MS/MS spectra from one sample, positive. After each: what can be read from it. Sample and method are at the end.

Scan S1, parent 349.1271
20-100% | 181.0491 [C9H9O4+]	177.0545 [C10H9O3+]	207.0653 [C11H11O4+]	151.0389 [C8H7O3+]	149.0596 [C9H9O2+]
5-20% | 271.0961 [C16H15O4+ (loss of C2H6O3)]	243.1006 [C15H15O3+]	137.0233 [C7H5O3+]	167.0338 [C8H7O4+]	153.0541 [C8H9O3+]
Result: Likely formula C18H20O7 ([M+H]+, ion C18H21O7+). Confidence 0.94. RT = 535 s

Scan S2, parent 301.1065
20-100% | 147.0437 [C9H7O2+]	191.0698 [C11H11O3+]	241.0853 [C15H13O3+ (loss of C2H4O2)]	269.0802 [C16H13O4+ (loss of CH4O)]	301.1060 [C17H17O5+ (precursor)]
5-20% | 226.0621	213.0903 [C14H13O2+ (loss of C3H4O3)]	210.0670	161.0594 [C10H9O2+]	254.0561
Result: Composition C17H17O5+; not identified further. Confidence 0.99. RT = 503 s

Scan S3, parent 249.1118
20-100% | 249.1118 [C14H17O4+ (precursor)]	161.0959 [C11H13O+ (loss of C3H4O3)]	159.0802 [C11H11O+ (loss of C3H6O3)]	187.0753 [C12H11O2+ (loss of C2H6O2)]
5-20% | 118.0776	131.0854 [C10H11+]	189.0910 [C12H13O2+ (loss of C2H4O2)]	204.0777	231.1014 [C14H15O3+ (loss of H2O)]	129.0696 [C10H9+]
Result: Composition C14H17O4+; not identified further. Confidence 1.00. RT = 528 s

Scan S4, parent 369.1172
20-100% | 207.0647 [C11H11O4+]	175.0392 [C10H7O3+]
5-20% | 147.0442 [C9H7O2+]	298.9986	119.0483 [C8H7O+]	328.0008	129.1548	81.0333 [C5H5O+]
Result: Composition C17H21O9+; not identified further. Likely class: Cinnamic acids and derivatives. Confidence 1.00. RT = 489 s

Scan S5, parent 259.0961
20-100% | 155.0852 [C12H11+]	213.0905 [C14H13O2+ (loss of CH2O2)]	153.0697 [C12H9+]	227.0699 [C14H11O3+ (loss of CH4O)]	183.0801 [C13H11O+ (loss of C2H4O3)]	181.0644 [C13H9O+ (loss of C2H6O3)]	259.0962 [C15H15O4+ (precursor)]	215.1064 [C14H15O2+ (loss of CO2)]	171.0801 [C12H11O+ (loss of C3H4O3)]	213.0550 [C13H9O3+ (loss of C2H6O)]
Result: Composition C15H15O4+; not identified further. Confidence 0.99. RT = 506 s

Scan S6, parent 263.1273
20-100% | 133.0645 [C9H9O+]	191.0336 [C10H7O4+ (loss of C5H12)]
5-20% | 91.0539 [C7H7+]	209.0956 [C15H13O+ (loss of 3 H2O)]	131.0494 [C9H7O+]	199.0381	257.1664	98.9968	157.0648 [C11H9O+]	107.0486 [C7H7O+]
Result: Composition C15H19O4+; not identified further. Confidence 0.94. RT = 489 s

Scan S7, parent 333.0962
20-100% | 137.0595 [C8H9O2+]	167.0699 [C9H11O3+]	151.0386 [C8H7O3+]	149.0599 [C9H9O2+]	181.0495 [C9H9O4+]	107.0492 [C7H7O+]
5-20% | 255.0653 [C15H11O4+ (loss of C2H6O3)]	153.0546 [C8H9O3+]	227.0702 [C14H11O3+]	137.0230 [C7H5O3+]
Result: Likely formula C17H16O7 ([M+H]+, ion C17H17O7+). Confidence 0.94. RT = 485 s

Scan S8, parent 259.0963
20-100% | 213.0906 [C14H13O2+ (loss of CH2O2)]	209.0595 [C14H9O2+ (loss of CH6O2)]	91.0541 [C7H7+]	241.0852 [C15H13O3+ (loss of H2O)]	181.0643 [C13H9O+ (loss of C2H6O3)]	153.0547 [C8H9O3+]	167.0335 [C8H7O4+ (loss of C7H8)]
5-20% | 259.0963 [C15H15O4+ (precursor)]	107.0489 [C7H7O+]	105.0335 [C7H5O+]
Result: Likely formula C15H14O4 ([M+H]+, ion C15H15O4+). Likely class: Stilbenes. Confidence 0.97. RT = 537 s.
Candidates for C15H14O4 [M+H]+, with the chance of each: 1-(2,5-dihydroxy-4-methoxyphenyl)-2-phenylethanone, COc1cc(O)c(C(=O)Cc2ccccc2)cc1O (0.17); 1-(2,4-dihydroxy-5-methoxyphenyl)-2-phenylethan-1-one, COc1cc(C(=O)Cc2ccccc2)c(O)cc1O (0.14); 1-(2,3-dihydroxy-4-methoxyphenyl)-2-phenylethanone, COc1ccc(C(=O)Cc2ccccc2)c(O)c1O (0.03); other (0.66)

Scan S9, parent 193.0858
20-100% | 161.0595 [C10H9O2+ (loss of CH4O)]	133.0646 [C9H9O+ (loss of C2H4O2)]	193.0855 [C11H13O3+ (precursor)]
5-20% | 107.9595	133.0280 [C8H5O2+ (loss of C3H8O)]	59.0494 [C3H7O+]	105.0695 [C8H9+ (loss of C3H4O3)]	151.9492	162.0629
0-5% | 133.0166
Result: Composition C11H13O3+; not identified further. Likely class: Phenols. Confidence 1.00. RT = 526 s

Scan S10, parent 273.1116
20-100% | 227.0699 [C14H11O3+ (loss of C2H6O)]	213.0907 [C14H13O2+ (loss of C2H4O2)]	119.0492 [C8H7O+]	213.0542 [C13H9O3+ (loss of C3H8O)]	241.0849 [C15H13O3+ (loss of CH4O)]
5-20% | 255.0650	243.0644 [C14H11O4+ (loss of C2H6)]	91.0543 [C7H7+]	181.0637 [C13H9O+ (loss of C3H8O3)]	195.0804 [C14H11O+ (loss of C2H6O3)]
Result: Likely formula C16H16O4 ([M+H]+, ion C16H17O4+). Confidence 0.92. RT = 531 s

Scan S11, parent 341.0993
20-100% | 137.0596 [C8H9O2+]	187.0747	291.1006	189.0909 [C12H13O2+]
5-20% | 279.1014 [C16H16NaO3+ (loss of CH2O3)]	323.1283	217.0866 [C13H13O3+]	263.1064 [C16H16NaO2+ (loss of CH2O4)]	296.1021	151.0388 [C8H7O3+]
Result: Likely formula C17H18O6 ([M+Na]+, ion C17H18NaO6+). Another ion of the same compound would help confirm this. Confidence 0.90. RT = 502 s

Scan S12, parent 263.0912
20-100% | 263.0907 [C14H15O5+ (precursor)]	191.0342 [C10H7O4+ (loss of C4H8O)]
5-20% | 203.0701 [C12H11O3+ (loss of C2H4O2)]	133.0647 [C9H9O+]	245.0801 [C14H13O4+ (loss of H2O)]	217.0857 [C13H13O3+ (loss of CH2O2)]	131.0490 [C9H7O+]
0-5% | 144.8873	158.8552	61.9606
Result: Likely formula C14H14O5 ([M+H]+, ion C14H15O5+). Confidence 0.92. RT = 500 s.
Candidates for C14H14O5 [M+H]+, with the chance of each: Khellactone, CC1(C)Oc2ccc3ccc(=O)oc3c2C(O)C1O (0.26); Rutaretin, CC(C)(O)C1Cc2cc3ccc(=O)oc3c(O)c2O1 (0.11); CC1(C)Oc2ccc3c(=O)ccoc3c2C(O)C1O (0.09); Smyrindiol, CC(C)(O)C1Oc2cc3oc(=O)ccc3cc2C1O (0.05); CC1(C)Oc2cc3oc(=O)ccc3cc2C(O)C1O (0.03); other (0.46)

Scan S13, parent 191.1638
20-100% | 59.0493 [C3H7O+]	105.9627
5-20% | 149.9523	57.0701 [C4H9+]	149.0233	131.0490
0-5% | 73.0646 [C4H9O+]	101.0594 [C5H9O2+ (loss of C5H14O)]	110.0084	150.0263
Result: Likely formula C10H22O3 ([M+H]+, ion C10H23O3+). Likely class: Organooxygen compounds. Confidence 0.92. RT = 506 s.
Candidates for C10H22O3 [M+H]+, with the chance of each: 1-(1-butoxypropan-2-yloxy)propan-2-ol, CCCCOCC(C)OCC(C)O (0.20); 2-(2-butoxypropoxy)propan-1-ol, CCCCOC(C)COC(C)CO (0.04); other (0.76)

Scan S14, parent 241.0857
20-100% | 241.0855 [C15H13O3+ (precursor)]	209.0600 [C14H9O2+ (loss of CH4O)]	163.0387 [C9H7O3+ (loss of C6H6)]	181.0642 [C13H9O+ (loss of C2H4O2)]	213.0900 [C14H13O2+ (loss of CO)]
5-20% | 107.0491 [C7H7O+]	210.0666	161.0591 [C10H9O2+ (loss of C5H4O)]	223.0757 [C15H11O2+ (loss of H2O)]	226.0620
Result: Likely formula C15H12O3 ([M+H]+, ion C15H13O3+). Confidence 0.92. RT = 524 s

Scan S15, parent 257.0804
20-100% | 123.0439 [C7H7O2+]	119.0491 [C8H7O+]	107.0490 [C7H7O+]	135.0439 [C8H7O2+]	229.0857 [C14H13O3+ (loss of CO)]	95.0491 [C6H7O+]
5-20% | 211.0752 [C14H11O2+ (loss of CH2O2)]	239.0699 [C15H11O3+ (loss of H2O)]	147.0439 [C9H7O2+]	91.0541 [C7H7+]
Result: Likely formula C15H12O4 ([M+H]+, ion C15H13O4+). Confidence 0.99. RT = 484 s

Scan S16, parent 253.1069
20-100% | 187.0752 [C12H11O2+ (loss of CH6O3)]	175.0750 [C11H11O2+ (loss of C2H6O3)]
0-5% | 188.0799	253.1086 [C13H17O5+ (precursor)]	180.0267	161.0600	189.0899	176.0796	148.8112
Result: Likely formula C13H16O5 ([M+H]+, ion C13H17O5+). Confidence 0.96. RT = 486 s

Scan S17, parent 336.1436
20-100% | 147.0438 [C9H7O2+]	191.0700 [C11H11O3+]	301.1064 [C17H17O5+ (loss of H2O + NH3)]	269.0803 [C16H13O4+ (loss of CH9NO2)]	241.0854 [C15H13O3+ (loss of C2H9NO3)]
5-20% | 161.0595 [C10H9O2+]	226.0622	213.0904 [C14H13O2+]	251.0696 [C16H11O3+ (loss of CH11NO3)]	210.0669
Result: Likely formula C17H18O6 ([M+NH4]+, ion C17H22NO6+). Confidence 0.97. RT = 510 s

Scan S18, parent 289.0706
20-100% | 227.0697 [C14H11O3+ (loss of CH2O3)]	225.0540 [C14H9O3+ (loss of CH2O2 + H2O)]	243.0648 [C14H11O4+ (loss of CH2O2)]	271.0597 [C15H11O5+ (loss of H2O)]	209.0593 [C14H9O2+ (loss of CH4O4)]
5-20% | 197.0594 [C13H9O2+ (loss of C2H4O4)]	210.0622	119.0855	289.0702 [C15H13O6+ (precursor)]	214.0945
Result: Likely formula C15H12O6 ([M+H]+, ion C15H13O6+). Confidence 0.95. RT = 483 s

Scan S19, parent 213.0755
20-100% | 181.0493 [C9H9O4+ (loss of CH4O)]	167.0707 [C9H11O3+ (loss of CH2O2)]
5-20% | 151.0389 [C8H7O3+ (loss of C2H6O2)]	195.0651 [C10H11O4+ (loss of H2O)]	195.1012	84.9594	135.1167	107.0489 [C7H7O+]	183.0442	95.0490 [C6H7O+]
Result: Composition C10H13O5+; not identified further. Confidence 0.99. RT = 522 s

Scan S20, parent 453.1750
20-100% | 155.0701 [C8H11O3+]	181.0492 [C9H9O4+]	140.0466	209.0801 [C11H13O4+]	227.0920 [C11H15O5+]	149.0597 [C9H9O2+]
5-20% | 181.0847 [C10H13O3+]	225.0753 [C11H13O5+]	123.0438 [C7H7O2+]	177.0544 [C10H9O3+]
Result: Composition C22H29O10+; not identified further. Likely class: Organooxygen compounds. Confidence 1.00. RT = 504 s

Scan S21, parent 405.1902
20-100% | 167.0700 [C9H11O3+]	133.0646 [C9H9O+]	163.0749 [C10H11O2+]	147.0435 [C9H7O2+]
5-20% | 193.0859 [C11H13O3+]	161.0592 [C10H9O2+]	179.0697 [C10H11O3+]	107.0489 [C7H7O+]	131.0487 [C9H7O+]	241.0850 [C15H13O3+]
Result: Composition C22H29O7+; not identified further. Confidence 1.00. RT = 539 s

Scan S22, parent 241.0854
20-100% | 213.0896 [C14H13O2+ (loss of CO)]	209.0597 [C14H9O2+ (loss of CH4O)]	241.0846 [C15H13O3+ (precursor)]	181.0644 [C13H9O+ (loss of C2H4O2)]
5-20% | 153.0697 [C12H9+ (loss of C3H4O3)]	210.0655	188.0406	209.0799	226.0604	107.0486 [C7H7O+]
Result: Likely formula C15H12O3 ([M+H]+, ion C15H13O3+). Confidence 0.95. RT = 502 s

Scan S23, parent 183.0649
20-100% | 123.0438 [C7H7O2+ (loss of C2H4O2)]	183.0649 [C9H11O4+ (precursor)]	140.0465	153.0543 [C8H9O3+ (loss of CH2O)]
5-20% | 95.0490 [C6H7O+ (loss of C3H4O3)]	113.9635	155.0699 [C8H11O3+ (loss of CO)]	168.0415	97.9686	124.0473
Result: Likely formula C9H10O4 ([M+H]+, ion C9H11O4+). Confidence 0.94. RT = 525 s.
Candidates for C9H10O4 [M+H]+, with the chance of each: Syringaldehyde, COc1cc(C=O)cc(OC)c1O (0.17); 5-hydroxy-2,4-dimethoxybenzaldehyde, COc1cc(OC)c(C=O)cc1O (0.03); 4-hydroxy-2,5-dimethoxybenzaldehyde, COc1cc(C=O)c(OC)cc1O (0.03); other (0.77)

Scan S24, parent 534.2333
20-100% | 137.0595 [C8H9O2+]	271.0959 [C16H15O4+]
5-20% | 297.1115 [C18H17O4+]	285.1114 [C17H17O4+]	149.0594 [C9H9O2+]	167.0699 [C9H11O3+]	147.0437 [C9H7O2+]	265.0856 [C17H13O3+]
0-5% | 315.1222 [C18H19O5+]	161.0591 [C10H9O2+]
Result: Likely formula C27H32O10 ([M+NH4]+, ion C27H36NO10+). Likely class: Dibenzylbutane lignans. Confidence 0.98. RT = 490 s.
Candidates for C27H32O10 [M+NH4]+, with the chance of each: COc1cc(C(O)C(CO)Oc2ccc(C(O)C(CO)c3ccc(O)c(OC)c3)cc2OC)ccc1O (0.44); COc1cc(C(O)C(CO)Oc2ccc(C(O)C(CO)Oc3ccccc3OC)cc2OC)ccc1O (0.06); other (0.50)

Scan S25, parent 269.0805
20-100% | 269.0790 [C16H13O4+ (precursor)]	213.0908 [C14H13O2+ (loss of C2O2)]	209.0594 [C14H9O2+ (loss of C2H4O2)]	181.0646 [C13H9O+ (loss of C3H4O3)]	131.0489 [C9H7O+]	241.0854 [C15H13O3+ (loss of CO)]
5-20% | 193.0508 [C10H9O4+ (loss of C6H4)]	237.0544 [C15H9O3+ (loss of CH4O)]	235.0273	184.0464
Result: Likely formula C16H12O4 ([M+H]+, ion C16H13O4+). Confidence 0.93. RT = 488 s

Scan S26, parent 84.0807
20-100% | 84.0807 [C5H10N+ (precursor)]	56.0497 [C3H6N+ (loss of C2H4)]
5-20% | 55.0543 [C4H7+ (loss of CH3N)]
Result: Composition C5H10N+; not identified further. Confidence 1.00. RT = 519 s

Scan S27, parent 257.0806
20-100% | 147.0436 [C9H7O2+]	107.0489 [C7H7O+]	257.0802 [C15H13O4+ (precursor)]	103.0540 [C8H7+]	239.0698 [C15H11O3+ (loss of H2O)]	79.0540 [C6H7+]	211.0751 [C14H11O2+ (loss of CH2O2)]	183.0801 [C13H11O+ (loss of C2H2O3)]	123.0440 [C7H7O2+]	151.0387 [C8H7O3+]
Result: Composition C15H13O4+; not identified further. Confidence 0.98. RT = 526 s

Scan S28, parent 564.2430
20-100% | 271.0959 [C16H15O4+]	167.0702 [C9H11O3+]	137.0597 [C8H9O2+]
5-20% | 301.1065 [C17H17O5+]	297.1118 [C18H17O4+]	149.0599 [C9H9O2+]	89.0595 [C4H9O2+]	285.1119 [C17H17O4+]	272.1000	177.0547 [C10H9O3+]
Result: Likely formula C28H34O11 ([M+NH4]+, ion C28H38NO11+). Confidence 0.98. RT = 486 s

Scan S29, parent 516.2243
20-100% | 137.0594 [C8H9O2+]
5-20% | 285.1113 [C17H17O4+]	297.1110 [C18H17O4+]	265.0854 [C17H13O3+]
0-5% | 138.0628	177.0543	151.0383	271.0967	161.0593	221.0609
Result: Likely formula C27H30O9 ([M+NH4]+, ion C27H34NO9+). Confidence 0.94. RT = 544 s.
Candidates for C27H30O9 [M+NH4]+, with the chance of each: COc1cc(C(CO)C(O)c2cc(OC)c3c(c2)C(CO)C(c2ccc(O)c(OC)c2)O3)ccc1O (0.45); other (0.55)

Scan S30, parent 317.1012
20-100% | 299.0906 [C17H15O5+ (loss of H2O)]	91.0541 [C7H7+]	211.0751 [C14H11O2+]	239.0696 [C15H11O3+ (loss of C2H6O3)]	271.0960 [C16H15O4+ (loss of CH2O2)]	167.0698 [C9H11O3+]	284.0672	243.1010 [C15H15O3+ (loss of C2H2O3)]	213.0543 [C13H9O3+]	256.0723
Result: Likely formula C17H16O6 ([M+H]+, ion C17H17O6+). Confidence 0.94. RT = 541 s

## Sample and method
Listed for the study as a whole: Bacteria, Fungi
Mass spectrometer: Q Exactive Plus
Study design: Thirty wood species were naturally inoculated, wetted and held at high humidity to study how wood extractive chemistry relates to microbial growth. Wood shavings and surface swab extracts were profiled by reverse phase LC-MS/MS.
This injection: method: reverse phase LC-MS/MS, Q Exactive Plus; material: wood shavings extract; extract: 50% methanol soak
Study: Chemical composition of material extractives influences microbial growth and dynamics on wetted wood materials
